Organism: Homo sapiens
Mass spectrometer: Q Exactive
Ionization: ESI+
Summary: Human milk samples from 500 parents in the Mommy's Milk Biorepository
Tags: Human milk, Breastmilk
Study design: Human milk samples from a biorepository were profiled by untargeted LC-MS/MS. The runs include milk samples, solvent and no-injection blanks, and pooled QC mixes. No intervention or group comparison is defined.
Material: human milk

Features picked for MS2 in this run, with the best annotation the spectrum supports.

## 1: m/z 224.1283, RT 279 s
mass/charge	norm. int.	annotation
58.066	170	C3H8N+
79.054	124	C6H7+
93.070	427	C7H9+
113.964	143
121.065	192	C8H9O+
137.964	76
141.959	93
155.975	128
165.055	322	C9H9O3+ (loss of C3H9N)
224.128	999	C12H18NO3+ precursor
Interpretation: The ion is C12H18NO3+.

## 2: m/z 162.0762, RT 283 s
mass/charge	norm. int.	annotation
70.066	133	C4H8N+ (loss of C2H4O4)
72.045	87	C3H6NO+ (loss of C3H6O3)
73.029	593	C3H5O2+ (loss of C3H7NO2)
74.060	57	C3H8NO+ (loss of C3H4O3)
85.029	86	C4H5O2+ (loss of C2H7NO2)
88.076	86	C4H10NO+ (loss of C2H2O3)
116.071	999	C5H10NO2+ (loss of CH2O2)
134.081	97	C5H12NO3+ (loss of CO)
144.066	199	C6H10NO3+ (loss of H2O)
162.076	122	C6H12NO4+ precursor
Interpretation: The ion is C6H12NO4+.

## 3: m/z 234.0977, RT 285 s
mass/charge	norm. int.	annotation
73.029	999	C3H5O2+
80.948	54
98.919	58
101.060	71	C5H9O2+
173.081	60	C8H13O4+ (loss of CH3NO2)
188.092	520	C8H14NO4+ (loss of CH2O2)
189.095	54
215.082	50
217.107	211
234.097	196	C9H16NO6+ precursor
Interpretation: The ion is C9H16NO6+. Class: Carboxylic acids and derivatives.
Ranked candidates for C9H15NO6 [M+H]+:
2-[bis(2-formyloxyethyl)amino]ethyl formate, O=COCCN(CCOC=O)CCOC=O: 0.42
3-[bis(2-formyloxyethyl)amino]propanoic acid, O=COCCN(CCOC=O)CCC(=O)O: 0.05
3-[bis(2-carboxyethyl)amino]propanoic acid, O=C(O)CCN(CCC(=O)O)CCC(=O)O: 0.04
none of these: 0.49

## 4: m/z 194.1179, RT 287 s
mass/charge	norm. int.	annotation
58.066	202	C3H8N+
59.050	36	C3H7O+
89.060	255
107.049	39	C7H7O+ (loss of C4H9NO)
133.086	49
135.044	557	C8H7O2+ (loss of C3H9N)
135.117	48	C10H15+ (loss of CHNO2)
148.076	34	C9H10NO+ (loss of C2H6O)
172.977	42
194.118	999	C11H16NO2+ precursor
Interpretation: The ion is C11H16NO2+.
Ranked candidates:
(3-carboxyphenyl)methyl-trimethylazanium, C[N+](C)(C)Cc1cccc(C(=O)O)c1 as [M]+: 0.22
(4-carboxyphenyl)methyl-trimethylazanium, C[N+](C)(C)Cc1ccc(C(=O)O)cc1 as [M]+: 0.17
1,3-Benzodioxolylbutanamine, CCC(N)Cc1ccc2c(c1)OCO2 as [M+H]+: 0.11
C[N+](C)(C)CC(=O)c1ccc(O)cc1 as [M]+ (in silico): 0.03
none of these: 0.47

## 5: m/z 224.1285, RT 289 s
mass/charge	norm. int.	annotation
58.066	143	C3H8N+
79.054	141	C6H7+
93.070	328	C7H9+
113.964	117
121.065	173	C8H9O+
137.964	85
155.975	130
165.055	373	C9H9O3+ (loss of C3H9N)
200.972	86
224.128	999	C12H18NO3+ precursor
Interpretation: The ion is C12H18NO3+.

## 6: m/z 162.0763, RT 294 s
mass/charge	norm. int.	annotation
70.065	84	C4H8N+ (loss of C2H4O4)
72.045	113	C3H6NO+ (loss of C3H6O3)
73.029	442	C3H5O2+ (loss of C3H7NO2)
85.029	64	C4H5O2+ (loss of C2H7NO2)
88.076	91	C4H10NO+ (loss of C2H2O3)
116.071	999	C5H10NO2+ (loss of CH2O2)
117.074	63
134.081	79	C5H12NO3+ (loss of CO)
144.066	80	C6H10NO3+ (loss of H2O)
162.076	77	C6H12NO4+ precursor
Interpretation: The ion is C6H12NO4+.

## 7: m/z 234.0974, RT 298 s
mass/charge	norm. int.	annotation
73.029	999	C3H5O2+
111.044	37
133.101	37
155.070	77	C8H11O3+ (loss of CH5NO3)
173.081	32
179.107	42
188.092	394	C8H14NO4+ (loss of CH2O2)
189.095	53
217.107	90
234.097	139	C9H16NO6+ precursor
Interpretation: The ion is C9H16NO6+. Class: Carboxylic acids and derivatives.
Ranked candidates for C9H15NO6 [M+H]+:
2-[bis(2-formyloxyethyl)amino]ethyl formate, O=COCCN(CCOC=O)CCOC=O: 0.42
3-[bis(2-formyloxyethyl)amino]propanoic acid, O=COCCN(CCOC=O)CCC(=O)O: 0.05
3-[bis(2-carboxyethyl)amino]propanoic acid, O=C(O)CCN(CCC(=O)O)CCC(=O)O: 0.04
none of these: 0.49

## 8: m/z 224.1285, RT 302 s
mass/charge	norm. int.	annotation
58.066	123	C3H8N+
93.070	274	C7H9+
113.964	153
121.065	147	C8H9O+
141.959	130
155.975	124
161.970	73
165.055	330	C9H9O3+ (loss of C3H9N)
200.973	129
224.128	999	C12H18NO3+ precursor
Interpretation: The ion is C12H18NO3+.

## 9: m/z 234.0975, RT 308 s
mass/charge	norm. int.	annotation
73.029	999	C3H5O2+
81.034	41	C5H5O+
111.045	51	C6H7O2+
155.070	50	C8H11O3+ (loss of CH5NO3)
173.081	65	C8H13O4+ (loss of CH3NO2)
188.092	437	C8H14NO4+ (loss of CH2O2)
189.095	47
217.098	76
217.107	157
234.097	164	C9H16NO6+ precursor
Interpretation: The ion is C9H16NO6+. Class: Carboxylic acids and derivatives.
Ranked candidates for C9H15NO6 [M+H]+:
2-[bis(2-formyloxyethyl)amino]ethyl formate, O=COCCN(CCOC=O)CCOC=O: 0.42
3-[bis(2-formyloxyethyl)amino]propanoic acid, O=COCCN(CCOC=O)CCC(=O)O: 0.05
3-[bis(2-carboxyethyl)amino]propanoic acid, O=C(O)CCN(CCC(=O)O)CCC(=O)O: 0.04
none of these: 0.49

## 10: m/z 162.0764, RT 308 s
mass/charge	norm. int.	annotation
70.066	81	C4H8N+ (loss of C2H4O4)
72.045	84	C3H6NO+ (loss of C3H6O3)
73.029	658	C3H5O2+ (loss of C3H7NO2)
85.029	125	C4H5O2+ (loss of C2H7NO2)
97.029	59	C5H5O2+ (loss of CH7NO2)
116.071	999	C5H10NO2+ (loss of CH2O2)
117.074	82
134.081	67	C5H12NO3+ (loss of CO)
144.066	127	C6H10NO3+ (loss of H2O)
162.076	118	C6H12NO4+ precursor
Interpretation: The ion is C6H12NO4+.

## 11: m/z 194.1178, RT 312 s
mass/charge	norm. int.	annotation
58.066	92	C3H8N+
59.050	33	C3H7O+
89.060	211
110.060	33	C6H8NO+ (loss of C5H8O)
119.951	35
135.044	418	C8H7O2+ (loss of C3H9N)
135.117	85	C10H15+ (loss of CHNO2)
149.060	36	C9H9O2+ (loss of C2H7N)
172.977	39
194.118	999	C11H16NO2+ precursor
Interpretation: The ion is C11H16NO2+.
Ranked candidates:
(3-carboxyphenyl)methyl-trimethylazanium, C[N+](C)(C)Cc1cccc(C(=O)O)c1 as [M]+: 0.22
(4-carboxyphenyl)methyl-trimethylazanium, C[N+](C)(C)Cc1ccc(C(=O)O)cc1 as [M]+: 0.17
1,3-Benzodioxolylbutanamine, CCC(N)Cc1ccc2c(c1)OCO2 as [M+H]+: 0.11
C[N+](C)(C)CC(=O)c1ccc(O)cc1 as [M]+ (in silico): 0.03
none of these: 0.47

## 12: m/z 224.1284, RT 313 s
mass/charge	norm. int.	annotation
58.066	150	C3H8N+
79.054	143	C6H7+
93.070	330	C7H9+
121.065	251	C8H9O+
141.959	101
155.975	94
165.055	425	C9H9O3+ (loss of C3H9N)
177.956	110
200.972	87
224.128	999	C12H18NO3+ precursor
Interpretation: The ion is C12H18NO3+.

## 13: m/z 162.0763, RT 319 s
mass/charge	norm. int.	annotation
70.066	122	C4H8N+ (loss of C2H4O4)
72.045	98	C3H6NO+ (loss of C3H6O3)
73.029	628	C3H5O2+ (loss of C3H7NO2)
85.029	65	C4H5O2+ (loss of C2H7NO2)
88.076	89	C4H10NO+ (loss of C2H2O3)
116.071	999	C5H10NO2+ (loss of CH2O2)
117.074	59
134.081	80	C5H12NO3+ (loss of CO)
144.066	152	C6H10NO3+ (loss of H2O)
162.076	100	C6H12NO4+ precursor
Interpretation: The ion is C6H12NO4+.

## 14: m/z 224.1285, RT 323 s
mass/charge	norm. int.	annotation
58.066	136	C3H8N+
79.054	140	C6H7+
93.070	430	C7H9+
113.964	138
121.065	202	C8H9O+
141.959	114
155.975	121
161.970	99
165.055	390	C9H9O3+ (loss of C3H9N)
224.128	999	C12H18NO3+ precursor
Interpretation: The ion is C12H18NO3+.

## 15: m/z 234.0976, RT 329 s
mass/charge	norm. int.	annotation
73.029	999	C3H5O2+
74.032	40
111.044	52	C6H7O2+
173.081	53	C8H13O4+ (loss of CH3NO2)
179.106	37
188.092	528	C8H14NO4+ (loss of CH2O2)
189.095	52
217.098	43
217.107	103
234.097	208	C9H16NO6+ precursor
Interpretation: The ion is C9H16NO6+. Class: Carboxylic acids and derivatives.
Ranked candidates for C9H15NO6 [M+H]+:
2-[bis(2-formyloxyethyl)amino]ethyl formate, O=COCCN(CCOC=O)CCOC=O: 0.42
3-[bis(2-formyloxyethyl)amino]propanoic acid, O=COCCN(CCOC=O)CCC(=O)O: 0.05
3-[bis(2-carboxyethyl)amino]propanoic acid, O=C(O)CCN(CCC(=O)O)CCC(=O)O: 0.04
none of these: 0.49

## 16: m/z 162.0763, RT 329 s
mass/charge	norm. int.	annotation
70.066	126	C4H8N+ (loss of C2H4O4)
72.045	77	C3H6NO+ (loss of C3H6O3)
73.029	746	C3H5O2+ (loss of C3H7NO2)
88.076	84	C4H10NO+ (loss of C2H2O3)
96.045	94	C5H6NO+ (loss of CH6O3)
105.034	584
116.071	999	C5H10NO2+ (loss of CH2O2)
134.081	115	C5H12NO3+ (loss of CO)
144.066	188	C6H10NO3+ (loss of H2O)
162.076	132	C6H12NO4+ precursor
Interpretation: The ion is C6H12NO4+.

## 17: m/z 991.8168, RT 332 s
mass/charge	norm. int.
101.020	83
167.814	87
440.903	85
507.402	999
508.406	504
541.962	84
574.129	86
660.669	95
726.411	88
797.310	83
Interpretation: Unknown.

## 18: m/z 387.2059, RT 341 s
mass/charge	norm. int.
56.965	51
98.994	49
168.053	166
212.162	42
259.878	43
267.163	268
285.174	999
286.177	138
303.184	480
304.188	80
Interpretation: No annotation.

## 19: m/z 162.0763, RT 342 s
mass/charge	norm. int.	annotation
70.066	93	C4H8N+ (loss of C2H4O4)
72.045	71	C3H6NO+ (loss of C3H6O3)
73.029	635	C3H5O2+ (loss of C3H7NO2)
85.029	61	C4H5O2+ (loss of C2H7NO2)
96.045	83	C5H6NO+ (loss of CH6O3)
116.071	999	C5H10NO2+ (loss of CH2O2)
117.074	68
134.081	49	C5H12NO3+ (loss of CO)
144.066	127	C6H10NO3+ (loss of H2O)
162.076	93	C6H12NO4+ precursor
Interpretation: The ion is C6H12NO4+.

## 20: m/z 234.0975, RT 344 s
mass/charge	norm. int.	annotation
73.029	999	C3H5O2+
74.032	27
111.044	21
116.071	37
173.081	25
188.092	369	C8H14NO4+ (loss of CH2O2)
217.107	50
222.188	27
234.098	191	C9H16NO6+ precursor
Interpretation: The ion is C9H16NO6+. Class: Carboxylic acids and derivatives.
Ranked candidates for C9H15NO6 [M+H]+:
2-[bis(2-formyloxyethyl)amino]ethyl formate, O=COCCN(CCOC=O)CCOC=O: 0.42
3-[bis(2-formyloxyethyl)amino]propanoic acid, O=COCCN(CCOC=O)CCC(=O)O: 0.05
3-[bis(2-carboxyethyl)amino]propanoic acid, O=C(O)CCN(CCC(=O)O)CCC(=O)O: 0.04
none of these: 0.49

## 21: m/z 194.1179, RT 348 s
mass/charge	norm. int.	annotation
58.066	114	C3H8N+
59.050	40	C3H7O+
73.029	34	C3H5O2+
89.060	304
133.086	65
135.044	420	C8H7O2+ (loss of C3H9N)
135.117	98	C10H15+ (loss of CHNO2)
136.048	43
177.102	32
194.118	999	C11H16NO2+ precursor
Interpretation: The ion is C11H16NO2+.
Ranked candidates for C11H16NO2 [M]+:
(4-carboxyphenyl)methyl-trimethylazanium, C[N+](C)(C)Cc1ccc(C(=O)O)cc1: 0.15
none of these: 0.85

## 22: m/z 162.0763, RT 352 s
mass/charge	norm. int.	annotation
70.066	117	C4H8N+ (loss of C2H4O4)
72.045	72	C3H6NO+ (loss of C3H6O3)
73.029	934	C3H5O2+ (loss of C3H7NO2)
85.029	73	C4H5O2+ (loss of C2H7NO2)
91.893	61
96.044	60	C5H6NO+ (loss of CH6O3)
116.071	999	C5H10NO2+ (loss of CH2O2)
117.074	119
144.066	135	C6H10NO3+ (loss of H2O)
162.076	133	C6H12NO4+ precursor
Interpretation: The ion is C6H12NO4+.

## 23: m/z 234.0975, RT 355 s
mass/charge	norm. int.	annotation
57.070	26
73.029	999	C3H5O2+
101.060	25
116.071	43	C5H10NO2+
155.071	26
173.081	40
188.092	469	C8H14NO4+ (loss of CH2O2)
216.066	27
217.108	80
234.097	225	C9H16NO6+ precursor
Interpretation: The ion is C9H16NO6+.
Ranked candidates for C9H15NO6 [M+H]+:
2-[bis(2-formyloxyethyl)amino]ethyl formate, O=COCCN(CCOC=O)CCOC=O: 0.42
3-[bis(2-formyloxyethyl)amino]propanoic acid, O=COCCN(CCOC=O)CCC(=O)O: 0.05
3-[bis(2-carboxyethyl)amino]propanoic acid, O=C(O)CCN(CCC(=O)O)CCC(=O)O: 0.04
none of these: 0.49

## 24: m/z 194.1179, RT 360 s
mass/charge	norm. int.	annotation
58.066	119	C3H8N+
59.050	60	C3H7O+
73.029	54	C3H5O2+
89.060	193
133.086	82
135.044	422	C8H7O2+ (loss of C3H9N)
135.117	106	C10H15+ (loss of CHNO2)
149.060	57	C9H9O2+ (loss of C2H7N)
149.962	47
194.118	999	C11H16NO2+ precursor
Interpretation: The ion is C11H16NO2+.
Ranked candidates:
(3-carboxyphenyl)methyl-trimethylazanium, C[N+](C)(C)Cc1cccc(C(=O)O)c1 as [M]+: 0.22
(4-carboxyphenyl)methyl-trimethylazanium, C[N+](C)(C)Cc1ccc(C(=O)O)cc1 as [M]+: 0.17
1,3-Benzodioxolylbutanamine, CCC(N)Cc1ccc2c(c1)OCO2 as [M+H]+: 0.11
C[N+](C)(C)CC(=O)c1ccc(O)cc1 as [M]+ (in silico): 0.03
none of these: 0.47

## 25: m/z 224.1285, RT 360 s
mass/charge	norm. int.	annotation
58.066	200	C3H8N+
93.070	378	C7H9+
113.964	165
121.065	204	C8H9O+
141.959	142
155.975	150
161.970	121
165.055	344	C9H9O3+ (loss of C3H9N)
200.972	186
224.129	999	C12H18NO3+ precursor
Interpretation: The ion is C12H18NO3+.

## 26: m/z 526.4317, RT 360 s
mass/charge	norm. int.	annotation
71.086	25
87.044	29
89.060	999
90.063	41
133.086	589
134.089	48
177.112	125
239.148	24
327.202	213	C14H31O8+
328.206	34
Interpretation: Likely formula C27H56O8 ([M+NH4]+, ion C27H60NO8+). Class: Organooxygen compounds.
Ranked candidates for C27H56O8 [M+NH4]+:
CCCCCCCCCCCCCOCCOCCOCCOCCOCCOCCOCCO: 0.19
CCCCCCCCCCCC(C)OCCOCCOCCOCCOCCOCCOCCO (in silico): 0.10
none of these: 0.71

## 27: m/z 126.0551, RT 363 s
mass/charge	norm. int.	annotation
80.050	69	C5H6N+ (loss of CH2O2)
81.034	45	C5H5O+ (loss of CH3NO)
84.045	19	C4H6NO+ (loss of C2H2O)
84.960	138
102.970	16
107.061	28
108.044	437	C6H6NO+ (loss of H2O)
109.029	20	C6H5O2+ (loss of NH3)
109.048	30
126.055	999	C6H8NO2+ precursor
Interpretation: Likely formula C6H7NO2 ([M+H]+, ion C6H8NO2+). Class: Phenols.
Ranked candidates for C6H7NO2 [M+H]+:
4-aminobenzene-1,3-diol, Nc1ccc(O)cc1O: 0.11
4-Aminocatechol, Nc1ccc(O)c(O)c1: 0.11
3-aminobenzene-1,2-diol, Nc1cccc(O)c1O: 0.07
2-aminobenzene-1,3-diol, Nc1c(O)cccc1O: 0.05
aminohydroquinone, Nc1cc(O)ccc1O: 0.04
none of these: 0.62

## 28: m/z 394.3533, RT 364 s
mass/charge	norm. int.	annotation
57.070	165	C4H9+
71.086	135	C5H11+
85.065	229	C5H9O+
85.101	96	C6H13+
89.060	999
107.070	92	C4H11O3+
113.096	137	C7H13O+
133.086	519
195.123	956	C8H19O5+
377.326	96	C21H45O5+ (loss of NH3)
Interpretation: Likely formula C21H44O5 ([M+NH4]+, ion C21H48NO5+). Class: Organooxygen compounds.
Ranked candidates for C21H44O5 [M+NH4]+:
2-[2-[2-(2-tridecoxyethoxy)ethoxy]ethoxy]ethanol, CCCCCCCCCCCCCOCCOCCOCCOCCO: 0.30
2-[2-[2-[2-(11-methyldodecoxy)ethoxy]ethoxy]ethoxy]ethanol, CC(C)CCCCCCCCCCOCCOCCOCCOCCO: 0.05
none of these: 0.65

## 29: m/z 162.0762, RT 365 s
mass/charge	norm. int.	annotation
61.029	80	C2H5O2+
70.066	123	C4H8N+ (loss of C2H4O4)
72.045	74	C3H6NO+ (loss of C3H6O3)
73.029	999	C3H5O2+ (loss of C3H7NO2)
85.029	88	C4H5O2+ (loss of C2H7NO2)
91.890	67
96.045	93	C5H6NO+ (loss of CH6O3)
116.071	962	C5H10NO2+ (loss of CH2O2)
144.066	150	C6H10NO3+ (loss of H2O)
162.076	138	C6H12NO4+ precursor
Interpretation: The ion is C6H12NO4+.

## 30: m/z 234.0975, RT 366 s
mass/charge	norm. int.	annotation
73.029	999	C3H5O2+
116.071	35
188.092	352	C8H14NO4+ (loss of CH2O2)
189.095	28
217.107	29
234.097	124	C9H16NO6+ precursor
Interpretation: The ion is C9H16NO6+. Class: Carboxylic acids and derivatives.
Ranked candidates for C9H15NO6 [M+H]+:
2-[bis(2-formyloxyethyl)amino]ethyl formate, O=COCCN(CCOC=O)CCOC=O: 0.42
3-[bis(2-formyloxyethyl)amino]propanoic acid, O=COCCN(CCOC=O)CCC(=O)O: 0.05
3-[bis(2-carboxyethyl)amino]propanoic acid, O=C(O)CCN(CCC(=O)O)CCC(=O)O: 0.04
none of these: 0.49
